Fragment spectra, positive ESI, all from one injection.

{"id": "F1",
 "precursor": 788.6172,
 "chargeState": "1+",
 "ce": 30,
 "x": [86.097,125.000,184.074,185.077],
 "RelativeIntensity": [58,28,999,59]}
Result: Lipid PC 36:1 (C44H86NO8P, [M+H]+); chains and positions are not fixed. Elutes at 6.5 min.
Annotated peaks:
  184.074 C5H15NO4P+
  86.097 C5H12N+

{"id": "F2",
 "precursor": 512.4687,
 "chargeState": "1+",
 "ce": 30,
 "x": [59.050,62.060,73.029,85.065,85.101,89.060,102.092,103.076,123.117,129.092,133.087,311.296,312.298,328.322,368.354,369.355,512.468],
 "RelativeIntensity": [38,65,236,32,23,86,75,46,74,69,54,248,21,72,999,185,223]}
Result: The ion is C31H62NO4+. Class: Fatty Acyls. Elutes at 6.5 min.
Annotated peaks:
  512.468 C31H62NO4+ precursor
  368.354 C23H46NO2+
  328.322 C20H42NO2+
  311.296 C20H39O2+
  129.092 C7H13O2+
  123.117 C9H15+
  103.076 C5H11O2+
  102.092 C5H12NO+
  73.029 C3H5O2+
  62.060 C2H8NO+

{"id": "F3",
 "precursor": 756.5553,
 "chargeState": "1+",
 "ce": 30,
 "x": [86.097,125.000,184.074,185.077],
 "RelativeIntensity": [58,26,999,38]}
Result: [M+H]+ of PC 34:3, C42H78NO8P (rule-based lipid annotation). Only the total of carbons and double bonds is known. Elutes at 6.5 min.
Annotated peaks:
  184.074 C5H15NO4P+
  86.097 C5H12N+

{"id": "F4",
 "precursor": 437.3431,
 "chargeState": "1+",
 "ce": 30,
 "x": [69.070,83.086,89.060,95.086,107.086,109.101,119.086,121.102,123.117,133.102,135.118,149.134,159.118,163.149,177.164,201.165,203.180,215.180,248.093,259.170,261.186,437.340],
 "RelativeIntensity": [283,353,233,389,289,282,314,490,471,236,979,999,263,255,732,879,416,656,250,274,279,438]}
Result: The ion is C30H45O2+. Elutes at 6.5 min.
Annotated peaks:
  437.340 C30H45O2+ precursor
  261.186 C17H25O2+
  259.170 C17H23O2+
  215.180 C16H23+
  203.180 C15H23+
  201.165 C15H21+
  177.164 C13H21+
  163.149 C12H19+
  159.118 C12H15+
  149.134 C11H17+
  135.118 C10H15+
  133.102 C10H13+
  123.117 C9H15+
  121.102 C9H13+
  119.086 C9H11+
  109.101 C8H13+
  107.086 C8H11+
  95.086 C7H11+
  83.086 C6H11+
  69.070 C5H9+

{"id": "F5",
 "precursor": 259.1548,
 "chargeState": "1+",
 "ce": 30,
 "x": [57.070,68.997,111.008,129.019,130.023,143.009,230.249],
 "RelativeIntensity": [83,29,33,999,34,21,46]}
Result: Ion C13H23O5+, likely [M+H]+ of C13H22O5; structure open. Class: Keto acids and derivatives. Elutes at 6.7 min.
Chance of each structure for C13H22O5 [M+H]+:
  0.13 bis(2-methylpropyl) 3-oxopentanedioate, CC(C)COC(=O)CC(=O)CC(=O)OCC(C)C
  0.08 dibutyl 3-oxopentanedioate, CCCCOC(=O)CC(=O)CC(=O)OCCCC
  0.06 dibutyl 2-acetylpropanedioate, CCCCOC(=O)C(C(C)=O)C(=O)OCCCC
  0.05 bis(2-methylpropyl) 2-acetylpropanedioate, CC(=O)C(C(=O)OCC(C)C)C(=O)OCC(C)C
  0.68 something else
Annotated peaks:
  129.019 C5H5O4+
  57.070 C4H9+

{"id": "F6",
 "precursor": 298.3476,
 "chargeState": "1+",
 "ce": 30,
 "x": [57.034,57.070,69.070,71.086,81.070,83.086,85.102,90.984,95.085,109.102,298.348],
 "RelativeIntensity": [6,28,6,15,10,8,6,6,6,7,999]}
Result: The ion is C20H44N+. Class: Organonitrogen compounds. Elutes at 6.5 min.
Annotated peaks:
  298.348 C20H44N+ precursor
  85.102 C6H13+
  83.086 C6H11+
  71.086 C5H11+
  69.070 C5H9+
  57.070 C4H9+

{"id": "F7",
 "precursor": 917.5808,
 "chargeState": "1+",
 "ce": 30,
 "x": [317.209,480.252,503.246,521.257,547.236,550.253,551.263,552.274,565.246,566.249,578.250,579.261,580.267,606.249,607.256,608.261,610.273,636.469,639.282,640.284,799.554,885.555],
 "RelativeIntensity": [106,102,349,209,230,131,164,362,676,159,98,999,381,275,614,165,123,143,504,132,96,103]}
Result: Not annotated. Elutes at 6.7 min.

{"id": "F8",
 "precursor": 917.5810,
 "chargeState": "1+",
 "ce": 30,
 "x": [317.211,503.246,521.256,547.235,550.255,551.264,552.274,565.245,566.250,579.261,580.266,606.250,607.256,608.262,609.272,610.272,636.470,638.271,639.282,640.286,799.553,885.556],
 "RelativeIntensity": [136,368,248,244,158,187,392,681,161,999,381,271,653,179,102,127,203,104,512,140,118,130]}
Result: No annotation. Elutes at 6.7 min.

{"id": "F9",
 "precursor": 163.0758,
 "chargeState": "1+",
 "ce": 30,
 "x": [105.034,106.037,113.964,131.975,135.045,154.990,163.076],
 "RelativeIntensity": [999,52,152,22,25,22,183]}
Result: The ion is C10H11O2+. Elutes at 6.6 min.
Chance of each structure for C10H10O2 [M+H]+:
  0.41 Benzoylacetone, CC(=O)CC(=O)c1ccccc1
  0.10 Allyl benzoate, C=CCOC(=O)c1ccccc1
  0.49 something else
Annotated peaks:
  163.076 C10H11O2+ precursor
  105.034 C7H5O+

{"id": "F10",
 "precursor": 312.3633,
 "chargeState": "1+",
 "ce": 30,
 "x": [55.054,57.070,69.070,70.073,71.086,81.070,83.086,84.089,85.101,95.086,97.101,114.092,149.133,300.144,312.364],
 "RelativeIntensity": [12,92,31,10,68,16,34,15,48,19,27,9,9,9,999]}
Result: Best ion formula, uncertain: C21H46N+. Elutes at 6.7 min.
Annotated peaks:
  312.364 C21H46N+ precursor
  97.101 C7H13+
  85.101 C6H13+
  83.086 C6H11+
  71.086 C5H11+
  69.070 C5H9+
  57.070 C4H9+
  55.054 C4H7+

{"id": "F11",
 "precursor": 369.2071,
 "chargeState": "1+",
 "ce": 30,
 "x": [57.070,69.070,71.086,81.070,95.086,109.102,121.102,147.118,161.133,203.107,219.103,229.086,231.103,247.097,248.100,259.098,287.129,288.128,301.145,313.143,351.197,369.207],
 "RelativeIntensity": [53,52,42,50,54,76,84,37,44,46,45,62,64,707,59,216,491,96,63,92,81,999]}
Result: The ion is C23H29O4+. Elutes at 6.7 min.
Annotated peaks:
  369.207 C23H29O4+ precursor
  351.197 C23H27O3+
  313.143 C19H21O4+
  301.145 C18H21O4+
  287.129 C17H19O4+
  259.098 C15H15O4+
  247.097 C14H15O4+
  231.103 C14H15O3+
  229.086 C14H13O3+
  219.103 C13H15O3+
  203.107 C13H15O2+
  161.133 C12H17+
  147.118 C11H15+
  121.102 C9H13+
  109.102 C8H13+
  95.086 C7H11+
  81.070 C6H9+
  71.086 C5H11+
  69.070 C5H9+
  57.070 C4H9+

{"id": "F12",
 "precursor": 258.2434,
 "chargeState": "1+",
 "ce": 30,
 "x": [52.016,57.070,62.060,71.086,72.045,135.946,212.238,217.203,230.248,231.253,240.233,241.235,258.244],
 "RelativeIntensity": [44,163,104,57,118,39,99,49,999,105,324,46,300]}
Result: Ion C15H32NO2+, likely [M+H]+ of C15H31NO2; structure open. Class: Carboxylic acids and derivatives. Elutes at 6.6 min.
Chance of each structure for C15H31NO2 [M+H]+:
  0.20 CCCCCCCCCCCCN(C=O)CCO (in silico)
  0.80 something else
Annotated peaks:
  258.244 C15H32NO2+ precursor
  240.233 C15H30NO+
  230.248 C14H32NO+
  212.238 C14H30N+
  72.045 C3H6NO+
  71.086 C5H11+
  62.060 C2H8NO+
  57.070 C4H9+

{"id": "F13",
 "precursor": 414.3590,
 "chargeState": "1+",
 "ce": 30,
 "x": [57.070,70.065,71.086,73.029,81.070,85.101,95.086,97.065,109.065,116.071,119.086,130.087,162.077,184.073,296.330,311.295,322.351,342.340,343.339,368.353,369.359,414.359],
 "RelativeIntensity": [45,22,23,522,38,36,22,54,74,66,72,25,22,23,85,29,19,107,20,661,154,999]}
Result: The ion is C24H48NO4+. Elutes at 6.6 min.
Annotated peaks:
  414.359 C24H48NO4+ precursor
  368.353 C23H46NO2+
  311.295 C20H39O2+
  119.086 C9H11+
  116.071 C5H10NO2+
  109.065 C7H9O+
  97.065 C6H9O+
  85.101 C6H13+
  81.070 C6H9+
  73.029 C3H5O2+
  57.070 C4H9+

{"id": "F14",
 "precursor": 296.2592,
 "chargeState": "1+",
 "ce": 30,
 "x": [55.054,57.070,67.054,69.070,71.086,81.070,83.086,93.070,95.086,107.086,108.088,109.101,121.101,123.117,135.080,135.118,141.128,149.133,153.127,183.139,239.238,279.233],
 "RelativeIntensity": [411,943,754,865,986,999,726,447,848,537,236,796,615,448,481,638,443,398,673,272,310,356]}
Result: The ion is C18H34NO2+. Elutes at 6.4 min.
Annotated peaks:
  279.233 C18H31O2+
  239.238 C16H31O+
  183.139 C11H19O2+
  153.127 C10H17O+
  149.133 C11H17+
  141.128 C9H17O+
  135.118 C10H15+
  135.080 C9H11O+
  123.117 C9H15+
  121.101 C9H13+
  109.101 C8H13+
  107.086 C8H11+
  95.086 C7H11+
  93.070 C7H9+
  83.086 C6H11+
  81.070 C6H9+
  71.086 C5H11+
  69.070 C5H9+
  67.054 C5H7+
  57.070 C4H9+
  55.054 C4H7+

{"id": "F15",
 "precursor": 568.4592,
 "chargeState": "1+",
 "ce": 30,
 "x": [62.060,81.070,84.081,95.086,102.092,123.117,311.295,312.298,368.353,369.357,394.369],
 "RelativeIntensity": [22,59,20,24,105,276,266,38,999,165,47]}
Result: The ion is C33H62NO6+. Class: Fatty Acyls. Elutes at 6.7 min.
Annotated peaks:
  394.369 C25H48NO2+
  368.353 C23H46NO2+
  311.295 C20H39O2+
  123.117 C9H15+
  102.092 C5H12NO+
  81.070 C6H9+

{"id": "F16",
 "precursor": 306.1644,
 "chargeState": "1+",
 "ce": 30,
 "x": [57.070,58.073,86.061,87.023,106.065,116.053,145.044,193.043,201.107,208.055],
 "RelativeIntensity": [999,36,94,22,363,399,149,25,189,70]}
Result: Level 2: buprofezin | C16H23N3OS | [M+H]+ | CC(C)N1C(=O)N(c2ccccc2)CSC1=NC(C)(C)C. Elutes at 6.5 min.
Annotated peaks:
  208.055 C9H10N3OS+
  201.107 C9H17N2OS+
  145.044 C5H9N2OS+
  116.053 C5H10NS+
  106.065 C7H8N+
  86.061 C4H8NO+
  57.070 C4H9+ (*C(C)(C)C)

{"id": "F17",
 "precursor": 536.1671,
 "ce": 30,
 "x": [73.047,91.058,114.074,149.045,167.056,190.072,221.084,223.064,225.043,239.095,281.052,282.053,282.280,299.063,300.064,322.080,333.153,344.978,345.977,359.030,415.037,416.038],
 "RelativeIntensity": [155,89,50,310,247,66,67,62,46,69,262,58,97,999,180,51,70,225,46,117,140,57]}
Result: Unassigned. Elutes at 6.6 min.

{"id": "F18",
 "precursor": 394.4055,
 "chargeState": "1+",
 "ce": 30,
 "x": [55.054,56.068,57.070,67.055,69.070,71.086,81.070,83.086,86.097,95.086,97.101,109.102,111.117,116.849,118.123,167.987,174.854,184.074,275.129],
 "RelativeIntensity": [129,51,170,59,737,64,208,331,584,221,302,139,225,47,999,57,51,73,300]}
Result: The ion is C26H52NO+. Elutes at 6.4 min.
Annotated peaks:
  118.123 C6H16NO+
  111.117 C8H15+
  109.102 C8H13+
  97.101 C7H13+
  95.086 C7H11+
  86.097 C5H12N+
  83.086 C6H11+
  81.070 C6H9+
  71.086 C5H11+
  69.070 C5H9+
  67.055 C5H7+
  57.070 C4H9+
  55.054 C4H7+

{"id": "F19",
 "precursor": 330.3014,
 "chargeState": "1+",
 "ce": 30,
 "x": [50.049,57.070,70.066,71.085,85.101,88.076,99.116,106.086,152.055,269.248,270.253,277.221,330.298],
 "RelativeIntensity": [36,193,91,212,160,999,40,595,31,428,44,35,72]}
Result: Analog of Lauryl diethanolamide (CCCCCCCCCCCC(=O)N(CCO)CCO); mass difference +42.0470, +C3H6. Likely C19H39NO3, observed as [M+H]+. Probably C3H6 more (longer chain); the site is not known. The link is tentative. Elutes at 6.8 min.
Annotated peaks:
  330.298 C19H40NO3+ precursor
  269.248 C17H33O2+
  106.086 C4H12NO2+
  99.116 C7H15+
  88.076 C4H10NO+
  85.101 C6H13+
  71.085 C5H11+
  70.066 C4H8N+
  57.070 C4H9+

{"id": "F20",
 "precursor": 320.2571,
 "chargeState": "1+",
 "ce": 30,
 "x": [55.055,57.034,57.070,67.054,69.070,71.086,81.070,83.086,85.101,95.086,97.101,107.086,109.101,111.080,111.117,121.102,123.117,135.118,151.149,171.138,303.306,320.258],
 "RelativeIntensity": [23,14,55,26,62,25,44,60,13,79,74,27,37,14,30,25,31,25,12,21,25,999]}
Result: The ion is C18H35NNaO2+. Another ion of the same compound would help confirm this. Elutes at 6.7 min.
Annotated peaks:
  320.258 C18H35NNaO2+ precursor
  171.138 C10H19O2+
  151.149 C11H19+
  135.118 C10H15+
  123.117 C9H15+
  121.102 C9H13+
  111.117 C8H15+
  111.080 C7H11O+
  109.101 C8H13+
  107.086 C8H11+
  97.101 C7H13+
  95.086 C7H11+
  85.101 C6H13+
  83.086 C6H11+
  81.070 C6H9+
  71.086 C5H11+
  69.070 C5H9+
  67.054 C5H7+
  57.070 C4H9+
  57.034 C3H5O+
  55.055 C4H7+

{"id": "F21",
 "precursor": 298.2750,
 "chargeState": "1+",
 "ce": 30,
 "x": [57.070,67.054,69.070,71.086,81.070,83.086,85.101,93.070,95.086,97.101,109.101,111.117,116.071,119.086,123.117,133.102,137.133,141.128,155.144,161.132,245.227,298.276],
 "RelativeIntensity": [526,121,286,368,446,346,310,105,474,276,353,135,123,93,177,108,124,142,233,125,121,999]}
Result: The ion is C18H36NO2+. Elutes at 6.7 min.
Annotated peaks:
  298.276 C18H36NO2+ precursor
  245.227 C18H29+
  161.132 C12H17+
  155.144 C10H19O+
  141.128 C9H17O+
  137.133 C10H17+
  133.102 C10H13+
  123.117 C9H15+
  119.086 C9H11+
  116.071 C5H10NO2+
  111.117 C8H15+
  109.101 C8H13+
  97.101 C7H13+
  95.086 C7H11+
  93.070 C7H9+
  85.101 C6H13+
  83.086 C6H11+
  81.070 C6H9+
  71.086 C5H11+
  69.070 C5H9+
  67.054 C5H7+
  57.070 C4H9+

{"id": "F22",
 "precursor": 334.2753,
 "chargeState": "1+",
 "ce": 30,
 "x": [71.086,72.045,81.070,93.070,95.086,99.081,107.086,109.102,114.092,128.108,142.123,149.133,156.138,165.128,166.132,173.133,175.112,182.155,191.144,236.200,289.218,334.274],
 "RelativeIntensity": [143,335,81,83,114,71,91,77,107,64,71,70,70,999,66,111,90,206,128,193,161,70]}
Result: Best ion formula, uncertain: C21H36NO2+. Elutes at 6.4 min.
Annotated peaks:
  334.274 C21H36NO2+ precursor
  289.218 C19H29O2+
  191.144 C13H19O+
  182.155 C11H20NO+
  175.112 C12H15O+
  173.133 C13H17+
  165.128 C11H17O+
  156.138 C9H18NO+
  149.133 C11H17+
  142.123 C8H16NO+
  128.108 C7H14NO+
  114.092 C6H12NO+
  109.102 C8H13+
  107.086 C8H11+
  99.081 C6H11O+
  95.086 C7H11+
  93.070 C7H9+
  81.070 C6H9+
  72.045 C3H6NO+
  71.086 C5H11+

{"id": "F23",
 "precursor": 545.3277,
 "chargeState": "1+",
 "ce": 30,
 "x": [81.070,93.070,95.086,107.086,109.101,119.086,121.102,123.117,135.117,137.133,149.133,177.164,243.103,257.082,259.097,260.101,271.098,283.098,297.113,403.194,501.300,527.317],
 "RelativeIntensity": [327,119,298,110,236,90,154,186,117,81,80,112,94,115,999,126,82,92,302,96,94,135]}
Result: Level 4: C35H45O5+. Elutes at 6.4 min.
Annotated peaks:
  527.317 C35H43O4+
  501.300 C33H41O4+
  297.113 C18H17O4+
  271.098 C16H15O4+
  259.097 C15H15O4+
  257.082 C15H13O4+
  243.103 C15H15O3+
  177.164 C13H21+
  149.133 C11H17+
  137.133 C10H17+
  135.117 C10H15+
  123.117 C9H15+
  121.102 C9H13+
  119.086 C9H11+
  109.101 C8H13+
  107.086 C8H11+
  95.086 C7H11+
  93.070 C7H9+
  81.070 C6H9+

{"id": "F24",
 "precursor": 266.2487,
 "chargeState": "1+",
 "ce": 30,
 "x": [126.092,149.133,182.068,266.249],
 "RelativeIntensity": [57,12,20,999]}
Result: The ion is C17H32NO+. Elutes at 6.7 min.
Annotated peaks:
  266.249 C17H32NO+ precursor
  149.133 C11H17+
  126.092 C7H12NO+

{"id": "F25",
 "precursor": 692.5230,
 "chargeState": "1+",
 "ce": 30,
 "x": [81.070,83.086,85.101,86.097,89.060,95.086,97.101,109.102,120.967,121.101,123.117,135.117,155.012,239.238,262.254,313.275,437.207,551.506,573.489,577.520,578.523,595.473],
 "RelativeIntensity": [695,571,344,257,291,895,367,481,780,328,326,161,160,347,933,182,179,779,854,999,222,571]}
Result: The ion is C37H75NO8P+. Class: Glycerophospholipids. Elutes at 6.8 min.
Annotated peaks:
  595.473 C35H66NO4P+•
  551.506 C35H67O4+
  313.275 C19H37O3+
  262.254 C18H32N+
  239.238 C16H31O+
  155.012 C3H8O5P+
  135.117 C10H15+
  123.117 C9H15+
  121.101 C9H13+
  109.102 C8H13+
  97.101 C7H13+
  95.086 C7H11+
  86.097 C5H12N+
  85.101 C6H13+
  83.086 C6H11+
  81.070 C6H9+

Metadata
Source: Chryseobacterium timonianum
Instrument: Thermo Orbitrap Exploris 120
Strain: isolate C5
Group: psychrophile
Method: positive ion mode
Treatment: psychrophilic isolate inoculated, 6.5 C for 10 days
Material: sterilized milk culture
This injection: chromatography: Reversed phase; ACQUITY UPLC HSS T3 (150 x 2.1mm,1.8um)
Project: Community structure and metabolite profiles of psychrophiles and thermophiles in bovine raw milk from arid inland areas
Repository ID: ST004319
